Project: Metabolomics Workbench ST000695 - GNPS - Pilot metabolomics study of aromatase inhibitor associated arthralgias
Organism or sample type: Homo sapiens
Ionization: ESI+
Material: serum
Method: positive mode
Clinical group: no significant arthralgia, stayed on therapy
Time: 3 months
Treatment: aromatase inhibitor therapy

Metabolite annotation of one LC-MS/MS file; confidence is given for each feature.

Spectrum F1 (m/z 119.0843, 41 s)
strong (>30%): 77.039 [C6H5+ (loss of C3H6)] 91.055 [C7H7+ (loss of C2H4)] 119.087 [C9H11+ (precursor)]
medium (5-30%): 51.026 65.040 78.050 79.060 103.056 104.065 117.070
weak (<5%): 53.042 93.077 115.058
Ion formula C9H11+; adduct and structure open. Likely class: Benzene and substituted derivatives.

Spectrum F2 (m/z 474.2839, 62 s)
strong (>30%): 119.086 [C9H11+] 261.112 [C15H17O4+] 263.128 [C15H19O4+] 439.246 [C27H35O5+ (loss of H2O + NH3)] 457.258 [C27H37O6+ (loss of NH3)]
medium (5-30%): 59.062 111.043 [C6H7O2+] 133.065 [C9H9O+] 133.101 [C10H13+] 135.080 [C9H11O+] 161.134 [C12H17+] 177.089 177.128 [C12H17O+] 245.118 [C15H17O3+] 281.139 [C15H21O5+] 305.173 397.201 [C24H29O5+ (loss of C3H11NO)]
weak (<5%): 129.056
Best ion formula, uncertain: C27H40NO6+.

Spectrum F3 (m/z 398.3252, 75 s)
strong (>30%): 398.326 [C23H44NO4+ (precursor)]
medium (5-30%): 85.028 [C4H5O2+] 107.086 [C8H11+] 108.090 119.086 [C9H11+] 120.090 133.065 [C9H9O+] 134.067 135.081 [C9H11O+] 136.082 149.096 [C10H13O+] 172.123 207.101 [C12H15O3+] 208.104 263.125 264.132 339.255 [C20H35O4+ (loss of C3H9N)]
weak (<5%): 150.099
[M+H]+ of CAR 16:1, C23H43NO4 (rule-based lipid annotation). The chain is known only by its carbons and double bonds.
